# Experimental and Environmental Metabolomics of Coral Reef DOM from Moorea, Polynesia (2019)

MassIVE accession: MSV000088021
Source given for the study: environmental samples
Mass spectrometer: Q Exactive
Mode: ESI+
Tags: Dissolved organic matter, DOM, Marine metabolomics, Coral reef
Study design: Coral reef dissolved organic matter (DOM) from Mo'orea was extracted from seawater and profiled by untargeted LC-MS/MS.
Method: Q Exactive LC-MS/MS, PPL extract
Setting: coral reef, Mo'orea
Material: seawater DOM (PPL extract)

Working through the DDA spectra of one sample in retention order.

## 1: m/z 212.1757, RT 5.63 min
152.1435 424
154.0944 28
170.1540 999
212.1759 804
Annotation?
Likely formula C11H21N3O ([M+H]+, ion C11H22N3O+).
Annotated peaks: 212.1759 = C11H22N3O+ precursor; 170.1540 = C10H20NO+; 152.1435 = C10H18N+

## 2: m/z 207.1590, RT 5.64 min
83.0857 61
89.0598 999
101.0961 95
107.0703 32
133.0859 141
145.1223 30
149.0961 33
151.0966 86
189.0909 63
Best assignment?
Triethylene glycol monobutyl ether, CCCCOCCOCCOCCO; C10H22O4, [M+H]+. No standard was run.
Chance of each structure for C10H22O4 [M+H]+: 0.98 Triethylene glycol monobutyl ether, CCCCOCCOCCOCCO; 0.02 something else
Annotated peaks: 151.0966 = C6H15O4+; 133.0859 = C6H13O3+; 101.0961 = C6H13O+; 89.0598 = C4H9O2+; 83.0857 = C6H11+

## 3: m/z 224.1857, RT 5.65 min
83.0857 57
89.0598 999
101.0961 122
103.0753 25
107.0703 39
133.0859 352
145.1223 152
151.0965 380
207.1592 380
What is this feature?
Triethylene glycol monobutyl ether, CCCCOCCOCCOCCO; C10H22O4, [M+NH4]+. No standard was run. Class: Organooxygen compounds.
Chance of each structure for C10H22O4 [M+NH4]+: 0.96 Triethylene glycol monobutyl ether, CCCCOCCOCCOCCO; 0.04 something else
Annotated peaks: 207.1592 = C10H23O4+; 151.0965 = C6H15O4+; 145.1223 = C8H17O2+; 101.0961 = C6H13O+; 89.0598 = C4H9O2+; 83.0857 = C6H11+

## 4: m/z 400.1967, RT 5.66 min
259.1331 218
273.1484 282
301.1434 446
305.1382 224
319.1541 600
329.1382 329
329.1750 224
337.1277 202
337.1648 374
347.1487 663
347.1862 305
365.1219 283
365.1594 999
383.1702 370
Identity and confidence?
Likely formula C19H26O8 ([M+NH4]+, ion C19H30NO8+).
Annotated peaks: 383.1702 = C19H27O8+; 365.1594 = C19H25O7+; 347.1487 = C19H23O6+; 337.1648 = C18H25O6+; 337.1277 = C17H21O7+; 329.1382 = C19H21O5+; 319.1541 = C18H23O5+; 305.1382 = C17H21O5+; 301.1434 = C18H21O4+; 273.1484 = C17H21O3+; 259.1331 = C16H19O3+

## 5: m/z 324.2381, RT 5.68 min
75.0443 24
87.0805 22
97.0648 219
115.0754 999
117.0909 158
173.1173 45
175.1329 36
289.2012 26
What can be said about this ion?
Likely formula C15H30O6 ([M+NH4]+, ion C15H34NO6+).
Annotated peaks: 173.1173 = C9H17O3+; 117.0909 = C6H13O2+; 115.0754 = C6H11O2+; 97.0648 = C6H9O+

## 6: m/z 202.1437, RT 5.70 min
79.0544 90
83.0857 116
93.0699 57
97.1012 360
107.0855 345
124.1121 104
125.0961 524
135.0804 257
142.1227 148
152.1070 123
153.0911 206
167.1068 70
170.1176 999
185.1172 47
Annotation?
Composition C10H20NO3+; not identified further. Class: Fatty Acyls.
Annotated peaks: 185.1172 = C10H17O3+; 170.1176 = C9H16NO2+; 167.1068 = C10H15O2+; 153.0911 = C9H13O2+; 152.1070 = C9H14NO+; 142.1227 = C8H16NO+; 135.0804 = C9H11O+; 125.0961 = C8H13O+; 124.1121 = C8H14N+; 107.0855 = C8H11+; 97.1012 = C7H13+; 93.0699 = C7H9+; 83.0857 = C6H11+; 79.0544 = C6H7+

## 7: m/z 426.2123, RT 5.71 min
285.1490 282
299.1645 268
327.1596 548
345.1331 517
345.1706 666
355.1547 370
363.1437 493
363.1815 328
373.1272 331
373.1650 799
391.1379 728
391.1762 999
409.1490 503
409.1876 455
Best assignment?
Likely formula C21H28O8 ([M+NH4]+, ion C21H32NO8+).
Annotated peaks: 391.1762 = C21H27O7+; 373.1650 = C21H25O6+; 363.1815 = C20H27O6+; 363.1437 = C19H23O7+; 355.1547 = C21H23O5+; 345.1706 = C20H25O5+; 345.1331 = C19H21O6+; 327.1596 = C20H23O4+; 299.1645 = C19H23O3+; 285.1490 = C18H21O3+

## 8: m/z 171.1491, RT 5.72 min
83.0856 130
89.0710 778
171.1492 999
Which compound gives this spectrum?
Likely formula C9H18N2O ([M+H]+, ion C9H19N2O+).
Chance of each structure for C9H18N2O [M+H]+: 0.08 2-amino-N-cyclohexylpropanamide, CC(N)C(=O)NC1CCCCC1; 0.04 2-(methylamino)-N-(1-methylcyclopentyl)acetamide, CNCC(=O)NC1(C)CCCC1; 0.04 1-Cyclohexyl-3-ethylurea, CCNC(=O)NC1CCCCC1; 0.84 something else
Annotated peaks: 171.1492 = C9H19N2O+ precursor; 89.0710 = C3H9N2O+; 83.0856 = C6H11+

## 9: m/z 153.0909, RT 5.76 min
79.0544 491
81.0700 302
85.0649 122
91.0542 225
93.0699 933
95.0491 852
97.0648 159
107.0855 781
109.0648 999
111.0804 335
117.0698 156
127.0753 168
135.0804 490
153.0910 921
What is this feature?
Composition C9H13O2+; not identified further. Possibly formed in the source.
Annotated peaks: 153.0910 = C9H13O2+ precursor; 135.0804 = C9H11O+; 127.0753 = C7H11O2+; 117.0698 = C9H9+; 111.0804 = C7H11O+; 109.0648 = C7H9O+; 107.0855 = C8H11+; 97.0648 = C6H9O+; 95.0491 = C6H7O+; 93.0699 = C7H9+; 91.0542 = C7H7+; 85.0649 = C5H9O+; 81.0700 = C6H9+; 79.0544 = C6H7+

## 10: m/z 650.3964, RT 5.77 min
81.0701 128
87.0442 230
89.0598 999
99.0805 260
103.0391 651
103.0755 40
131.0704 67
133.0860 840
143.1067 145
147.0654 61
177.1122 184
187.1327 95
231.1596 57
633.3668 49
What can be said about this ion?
Likely formula C28H56O15 ([M+NH4]+, ion C28H60NO15+).
Annotated peaks: 231.1596 = C12H23O4+; 187.1327 = C10H19O3+; 177.1122 = C8H17O4+; 147.0654 = C6H11O4+; 143.1067 = C8H15O2+; 133.0860 = C6H13O3+; 131.0704 = C6H11O3+; 103.0755 = C5H11O2+; 103.0391 = C4H7O3+; 99.0805 = C6H11O+; 89.0598 = C4H9O2+; 87.0442 = C4H7O2+; 81.0701 = C6H9+

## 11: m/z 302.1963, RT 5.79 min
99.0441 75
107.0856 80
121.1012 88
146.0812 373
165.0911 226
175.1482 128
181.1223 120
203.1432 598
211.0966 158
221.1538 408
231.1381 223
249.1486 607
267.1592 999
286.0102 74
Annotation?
Composition C15H28NO5+; not identified further.
Annotated peaks: 267.1592 = C15H23O4+; 249.1486 = C15H21O3+; 231.1381 = C15H19O2+; 221.1538 = C14H21O2+; 203.1432 = C14H19O+; 181.1223 = C11H17O2+; 175.1482 = C13H19+; 165.0911 = C10H13O2+; 121.1012 = C9H13+; 107.0856 = C8H11+; 99.0441 = C5H7O2+

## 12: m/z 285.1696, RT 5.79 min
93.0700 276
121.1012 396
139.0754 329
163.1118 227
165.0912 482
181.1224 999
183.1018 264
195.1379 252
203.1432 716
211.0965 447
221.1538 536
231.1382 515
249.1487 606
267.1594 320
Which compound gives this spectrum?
Composition C15H25O5+; not identified further.
Annotated peaks: 267.1594 = C15H23O4+; 249.1487 = C15H21O3+; 231.1382 = C15H19O2+; 221.1538 = C14H21O2+; 211.0965 = C11H15O4+; 203.1432 = C14H19O+; 195.1379 = C12H19O2+; 183.1018 = C10H15O3+; 181.1224 = C11H17O2+; 165.0912 = C10H13O2+; 163.1118 = C11H15O+; 139.0754 = C8H11O2+; 121.1012 = C9H13+; 93.0700 = C7H9+

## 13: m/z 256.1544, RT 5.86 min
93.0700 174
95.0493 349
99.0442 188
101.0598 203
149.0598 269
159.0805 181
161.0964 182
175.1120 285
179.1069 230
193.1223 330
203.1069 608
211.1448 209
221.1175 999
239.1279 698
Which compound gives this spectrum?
Likely formula C13H18O4 ([M+NH4]+, ion C13H22NO4+).
Annotated peaks: 239.1279 = C13H19O4+; 221.1175 = C13H17O3+; 203.1069 = C13H15O2+; 193.1223 = C12H17O2+; 179.1069 = C11H15O2+; 175.1120 = C12H15O+; 161.0964 = C11H13O+; 159.0805 = C11H11O+; 101.0598 = C5H9O2+; 99.0442 = C5H7O2+; 95.0493 = C6H7O+; 93.0700 = C7H9+

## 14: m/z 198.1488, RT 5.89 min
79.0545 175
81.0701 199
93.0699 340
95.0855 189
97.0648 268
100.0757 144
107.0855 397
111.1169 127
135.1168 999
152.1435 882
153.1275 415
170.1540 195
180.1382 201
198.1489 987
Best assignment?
Composition C11H20NO2+; not identified further.
Annotated peaks: 198.1489 = C11H20NO2+ precursor; 180.1382 = C11H18NO+; 170.1540 = C10H20NO+; 153.1275 = C10H17O+; 152.1435 = C10H18N+; 135.1168 = C10H15+; 111.1169 = C8H15+; 107.0855 = C8H11+; 100.0757 = C5H10NO+; 97.0648 = C6H9O+; 95.0855 = C7H11+; 93.0699 = C7H9+; 81.0701 = C6H9+; 79.0545 = C6H7+

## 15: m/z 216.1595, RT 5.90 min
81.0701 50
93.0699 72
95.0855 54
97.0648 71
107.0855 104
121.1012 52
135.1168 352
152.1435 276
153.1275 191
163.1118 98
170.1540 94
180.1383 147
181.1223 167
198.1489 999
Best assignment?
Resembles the [M+H]+ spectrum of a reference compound (CCCC(C)CC(CN)CC(=O)O, m/z 188.1645); the precursor differs by +CO. Formula C11H21NO3, [M+H]+. Treat the relationship as a lead only.
Annotated peaks: 198.1489 = C11H20NO2+; 181.1223 = C11H17O2+; 180.1383 = C11H18NO+; 170.1540 = C10H20NO+; 163.1118 = C11H15O+; 153.1275 = C10H17O+; 152.1435 = C10H18N+; 135.1168 = C10H15+; 107.0855 = C8H11+; 97.0648 = C6H9O+; 95.0855 = C7H11+; 93.0699 = C7H9+; 81.0701 = C6H9+

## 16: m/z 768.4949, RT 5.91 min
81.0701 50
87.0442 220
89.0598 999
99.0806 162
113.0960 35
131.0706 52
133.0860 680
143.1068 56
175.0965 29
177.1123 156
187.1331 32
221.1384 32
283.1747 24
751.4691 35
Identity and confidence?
Likely formula C34H70O17 ([M+NH4]+, ion C34H74NO17+). Class: Organooxygen compounds.
Chance of each structure for C34H70O17 [M+NH4]+: 0.07 CCC(CO)(COCCOCCOCCOCCOCCOCCOCCO)COCCOCCOCCOCCOCCOCCOCCO (in silico); 0.04 CCC(COCCOCCOCCOCCO)(COCCOCCOCCOCCOCCO)COCCOCCOCCOCCOCCO (in silico); 0.89 something else
Annotated peaks: 177.1123 = C8H17O4+; 143.1068 = C8H15O2+; 133.0860 = C6H13O3+; 131.0706 = C6H11O3+; 99.0806 = C6H11O+; 89.0598 = C4H9O2+; 87.0442 = C4H7O2+; 81.0701 = C6H9+

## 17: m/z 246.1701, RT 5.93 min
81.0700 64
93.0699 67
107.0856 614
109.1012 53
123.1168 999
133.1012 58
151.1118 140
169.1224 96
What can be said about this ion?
Composition C12H24NO4+; not identified further.
Annotated peaks: 169.1224 = C10H17O2+; 151.1118 = C10H15O+; 133.1012 = C10H13+; 123.1168 = C9H15+; 109.1012 = C8H13+; 107.0856 = C8H11+; 93.0699 = C7H9+; 81.0700 = C6H9+

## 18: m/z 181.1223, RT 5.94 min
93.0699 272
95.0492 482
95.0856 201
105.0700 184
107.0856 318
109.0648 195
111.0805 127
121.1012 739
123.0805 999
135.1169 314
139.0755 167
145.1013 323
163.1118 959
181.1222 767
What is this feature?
Composition C11H17O2+; not identified further.
Annotated peaks: 181.1222 = C11H17O2+ precursor; 163.1118 = C11H15O+; 145.1013 = C11H13+; 139.0755 = C8H11O2+; 135.1169 = C10H15+; 123.0805 = C8H11O+; 121.1012 = C9H13+; 111.0805 = C7H11O+; 109.0648 = C7H9O+; 107.0856 = C8H11+; 105.0700 = C8H9+; 95.0856 = C7H11+; 95.0492 = C6H7O+; 93.0699 = C7H9+

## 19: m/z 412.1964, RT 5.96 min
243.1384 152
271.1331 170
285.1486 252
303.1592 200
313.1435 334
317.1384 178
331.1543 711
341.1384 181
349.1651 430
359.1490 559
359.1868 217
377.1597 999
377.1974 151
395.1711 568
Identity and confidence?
Likely formula C20H26O8 ([M+NH4]+, ion C20H30NO8+).
Annotated peaks: 395.1711 = C20H27O8+; 377.1597 = C20H25O7+; 359.1490 = C20H23O6+; 349.1651 = C19H25O6+; 341.1384 = C20H21O5+; 331.1543 = C19H23O5+; 317.1384 = C18H21O5+; 313.1435 = C19H21O4+; 303.1592 = C18H23O4+; 285.1486 = C18H21O3+; 271.1331 = C17H19O3+; 243.1384 = C16H19O2+

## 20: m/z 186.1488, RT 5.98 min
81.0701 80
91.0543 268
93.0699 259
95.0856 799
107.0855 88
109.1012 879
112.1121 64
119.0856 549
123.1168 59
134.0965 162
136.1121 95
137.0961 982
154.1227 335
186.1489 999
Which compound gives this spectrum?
Composition C10H20NO2+; not identified further.
Annotated peaks: 186.1489 = C10H20NO2+ precursor; 154.1227 = C9H16NO+; 137.0961 = C9H13O+; 136.1121 = C9H14N+; 134.0965 = C9H12N+; 123.1168 = C9H15+; 119.0856 = C9H11+; 112.1121 = C7H14N+; 109.1012 = C8H13+; 107.0855 = C8H11+; 95.0856 = C7H11+; 93.0699 = C7H9+; 91.0543 = C7H7+; 81.0701 = C6H9+

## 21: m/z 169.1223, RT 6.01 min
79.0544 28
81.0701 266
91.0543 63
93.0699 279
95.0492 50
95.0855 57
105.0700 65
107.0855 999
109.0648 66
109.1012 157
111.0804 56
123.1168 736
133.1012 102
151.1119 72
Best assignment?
Likely formula C10H16O2 ([M+H]+, ion C10H17O2+).
Annotated peaks: 151.1119 = C10H15O+; 133.1012 = C10H13+; 123.1168 = C9H15+; 111.0804 = C7H11O+; 109.1012 = C8H13+; 109.0648 = C7H9O+; 107.0855 = C8H11+; 105.0700 = C8H9+; 95.0855 = C7H11+; 95.0492 = C6H7O+; 93.0699 = C7H9+; 91.0543 = C7H7+; 81.0701 = C6H9+

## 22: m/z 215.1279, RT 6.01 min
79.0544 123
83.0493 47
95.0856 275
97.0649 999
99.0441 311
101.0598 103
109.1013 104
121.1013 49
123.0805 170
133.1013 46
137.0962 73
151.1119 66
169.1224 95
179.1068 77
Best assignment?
Composition C11H19O4+; not identified further. Possibly formed in the source.
Annotated peaks: 179.1068 = C11H15O2+; 169.1224 = C10H17O2+; 151.1119 = C10H15O+; 137.0962 = C9H13O+; 133.1013 = C10H13+; 123.0805 = C8H11O+; 121.1013 = C9H13+; 109.1013 = C8H13+; 101.0598 = C5H9O2+; 99.0441 = C5H7O2+; 97.0649 = C6H9O+; 95.0856 = C7H11+; 83.0493 = C5H7O+; 79.0544 = C6H7+

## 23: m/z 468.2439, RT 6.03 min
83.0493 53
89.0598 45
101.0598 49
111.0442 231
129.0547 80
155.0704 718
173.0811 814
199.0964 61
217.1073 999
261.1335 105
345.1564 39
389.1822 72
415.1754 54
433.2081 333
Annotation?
Likely formula C20H34O11 ([M+NH4]+, ion C20H38NO11+).
Chance of each structure for C20H34O11 [M+NH4]+: 0.07 O=C(O)CCCCC(=O)OCCOCCOCCOCCOC(=O)CCCCC(=O)O; 0.05 O=C(CCCCC(=O)OCCOCCOC(=O)CCCCC(=O)OCCO)OCCO (in silico); 0.88 something else
Annotated peaks: 433.2081 = C20H33O10+; 261.1335 = C12H21O6+; 217.1073 = C10H17O5+; 199.0964 = C10H15O4+; 173.0811 = C8H13O4+; 155.0704 = C8H11O3+; 129.0547 = C6H9O3+; 111.0442 = C6H7O2+; 101.0598 = C5H9O2+; 89.0598 = C4H9O2+; 83.0493 = C5H7O+

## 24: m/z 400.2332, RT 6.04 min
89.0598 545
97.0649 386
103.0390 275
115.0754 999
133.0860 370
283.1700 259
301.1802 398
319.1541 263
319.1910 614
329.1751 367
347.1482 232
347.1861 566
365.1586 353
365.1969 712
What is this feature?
Likely formula C20H30O7 ([M+NH4]+, ion C20H34NO7+).
Annotated peaks: 365.1969 = C20H29O6+; 347.1861 = C20H27O5+; 329.1751 = C20H25O4+; 319.1910 = C19H27O4+; 319.1541 = C18H23O5+; 301.1802 = C19H25O3+; 283.1700 = C19H23O2+; 133.0860 = C6H13O3+; 115.0754 = C6H11O2+; 103.0390 = C4H7O3+; 97.0649 = C6H9O+; 89.0598 = C4H9O2+

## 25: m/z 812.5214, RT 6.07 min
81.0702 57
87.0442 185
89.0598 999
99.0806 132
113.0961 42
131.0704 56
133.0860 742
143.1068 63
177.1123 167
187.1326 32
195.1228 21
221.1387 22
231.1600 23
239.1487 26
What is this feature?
Likely formula C36H74O18 ([M+NH4]+, ion C36H78NO18+).
Chance of each structure for C36H74O18 [M+NH4]+: 0.30 CCC(COCCOCCOCCOCCOCCO)(COCCOCCOCCOCCOCCO)COCCOCCOCCOCCOCCO; 0.05 CCC(COCCOCCOCCOCCO)(COCCOCCOCCOCCO)COCCOCCOCCOCCOCCOCCOCCO (in silico); 0.04 CCC(CO)(COCCOCCOCCOCCOCCOCCOCCO)COCCOCCOCCOCCOCCOCCOCCOCCO (in silico); 0.61 something else
Annotated peaks: 177.1123 = C8H17O4+; 143.1068 = C8H15O2+; 133.0860 = C6H13O3+; 131.0704 = C6H11O3+; 113.0961 = C7H13O+; 99.0806 = C6H11O+; 89.0598 = C4H9O2+; 87.0442 = C4H7O2+; 81.0702 = C6H9+

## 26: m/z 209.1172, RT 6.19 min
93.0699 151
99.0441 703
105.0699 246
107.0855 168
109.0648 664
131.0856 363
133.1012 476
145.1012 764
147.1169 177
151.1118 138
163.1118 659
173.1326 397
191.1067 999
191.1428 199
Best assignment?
Composition C12H17O3+; not identified further.
Annotated peaks: 191.1067 = C12H15O2+; 163.1118 = C11H15O+; 151.1118 = C10H15O+; 147.1169 = C11H15+; 145.1012 = C11H13+; 133.1012 = C10H13+; 131.0856 = C10H11+; 109.0648 = C7H9O+; 107.0855 = C8H11+; 105.0699 = C8H9+; 99.0441 = C5H7O2+; 93.0699 = C7H9+

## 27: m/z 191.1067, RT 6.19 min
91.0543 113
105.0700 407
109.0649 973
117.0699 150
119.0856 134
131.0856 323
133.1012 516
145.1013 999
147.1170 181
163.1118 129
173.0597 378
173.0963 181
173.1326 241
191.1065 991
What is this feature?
Composition C12H15O2+; not identified further.
Annotated peaks: 191.1065 = C12H15O2+ precursor; 173.0963 = C12H13O+; 163.1118 = C11H15O+; 147.1170 = C11H15+; 145.1013 = C11H13+; 133.1012 = C10H13+; 131.0856 = C10H11+; 119.0856 = C9H11+; 117.0699 = C9H9+; 109.0649 = C7H9O+; 105.0700 = C8H9+; 91.0543 = C7H7+

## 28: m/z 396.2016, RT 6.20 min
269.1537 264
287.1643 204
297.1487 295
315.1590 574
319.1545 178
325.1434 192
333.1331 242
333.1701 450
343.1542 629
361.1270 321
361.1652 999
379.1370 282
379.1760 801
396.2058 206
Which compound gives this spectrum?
Likely formula C20H26O7 ([M+NH4]+, ion C20H30NO7+).
Annotated peaks: 396.2058 = C20H30NO7+ precursor; 379.1760 = C20H27O7+; 361.1652 = C20H25O6+; 343.1542 = C20H23O5+; 333.1701 = C19H25O5+; 333.1331 = C18H21O6+; 325.1434 = C20H21O4+; 319.1545 = C18H23O5+; 315.1590 = C19H23O4+; 297.1487 = C19H21O3+; 287.1643 = C18H23O3+; 269.1537 = C18H21O2+

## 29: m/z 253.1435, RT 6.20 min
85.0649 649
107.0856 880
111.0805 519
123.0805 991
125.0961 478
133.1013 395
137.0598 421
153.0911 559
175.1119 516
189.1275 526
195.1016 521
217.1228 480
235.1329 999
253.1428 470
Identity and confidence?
Composition C14H21O4+; not identified further.
Chance of each structure for C14H20O4 [M+H]+: 0.08 CC(C=CC1(O)C=CC(O)CC1(C)C)=CC(=O)O; 0.03 CC(C=CC1(O)C(C)=CC(O)CC1C)=CC(=O)O; 0.89 something else
Annotated peaks: 253.1428 = C14H21O4+ precursor; 235.1329 = C14H19O3+; 217.1228 = C14H17O2+; 195.1016 = C11H15O3+; 189.1275 = C13H17O+; 175.1119 = C12H15O+; 153.0911 = C9H13O2+; 137.0598 = C8H9O2+; 133.1013 = C10H13+; 125.0961 = C8H13O+; 123.0805 = C8H11O+; 111.0805 = C7H11O+; 107.0856 = C8H11+; 85.0649 = C5H9O+

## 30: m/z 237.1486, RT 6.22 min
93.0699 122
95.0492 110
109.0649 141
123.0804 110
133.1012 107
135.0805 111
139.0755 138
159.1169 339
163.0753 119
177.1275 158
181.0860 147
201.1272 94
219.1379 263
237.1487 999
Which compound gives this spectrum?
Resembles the [M+H-2H2O]+ spectrum of Dihydroartemisinin (CC1CCC2C(C)C(O)OC3OC4(C)CCC1C32OO4, m/z 249.1485); the precursor differs by -C. That gives C14H21O3+. The scaffold is a hypothesis.
Annotated peaks: 237.1487 = C14H21O3+ precursor; 219.1379 = C14H19O2+; 201.1272 = C14H17O+; 177.1275 = C12H17O+; 159.1169 = C12H15+; 139.0755 = C8H11O2+; 135.0805 = C9H11O+; 133.1012 = C10H13+; 123.0804 = C8H11O+; 109.0649 = C7H9O+; 95.0492 = C6H7O+; 93.0699 = C7H9+

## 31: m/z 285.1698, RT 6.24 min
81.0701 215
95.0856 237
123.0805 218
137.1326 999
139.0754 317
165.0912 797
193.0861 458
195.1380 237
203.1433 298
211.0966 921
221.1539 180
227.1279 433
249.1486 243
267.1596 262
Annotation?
Likely formula C15H24O5 ([M+H]+, ion C15H25O5+).
Annotated peaks: 267.1596 = C15H23O4+; 249.1486 = C15H21O3+; 227.1279 = C12H19O4+; 221.1539 = C14H21O2+; 211.0966 = C11H15O4+; 203.1433 = C14H19O+; 195.1380 = C12H19O2+; 165.0912 = C10H13O2+; 139.0754 = C8H11O2+; 137.1326 = C10H17+; 123.0805 = C8H11O+; 95.0856 = C7H11+; 81.0701 = C6H9+

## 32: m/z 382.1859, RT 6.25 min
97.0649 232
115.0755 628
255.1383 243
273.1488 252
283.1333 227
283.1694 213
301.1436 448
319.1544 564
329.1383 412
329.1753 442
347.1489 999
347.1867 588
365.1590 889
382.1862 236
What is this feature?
Likely formula C19H24O7 ([M+NH4]+, ion C19H28NO7+).
Annotated peaks: 382.1862 = C19H28NO7+ precursor; 365.1590 = C19H25O7+; 347.1489 = C19H23O6+; 329.1383 = C19H21O5+; 319.1544 = C18H23O5+; 301.1436 = C18H21O4+; 283.1333 = C18H19O3+; 273.1488 = C17H21O3+; 255.1383 = C17H19O2+; 115.0755 = C6H11O2+; 97.0649 = C6H9O+

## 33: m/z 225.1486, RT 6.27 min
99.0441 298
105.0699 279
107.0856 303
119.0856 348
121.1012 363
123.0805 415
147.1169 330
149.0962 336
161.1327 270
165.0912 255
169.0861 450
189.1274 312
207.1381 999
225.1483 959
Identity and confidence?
Likely formula C13H20O3 ([M+H]+, ion C13H21O3+).
Annotated peaks: 225.1483 = C13H21O3+ precursor; 207.1381 = C13H19O2+; 189.1274 = C13H17O+; 169.0861 = C9H13O3+; 165.0912 = C10H13O2+; 161.1327 = C12H17+; 149.0962 = C10H13O+; 147.1169 = C11H15+; 123.0805 = C8H11O+; 121.1012 = C9H13+; 119.0856 = C9H11+; 107.0856 = C8H11+; 105.0699 = C8H9+; 99.0441 = C5H7O2+
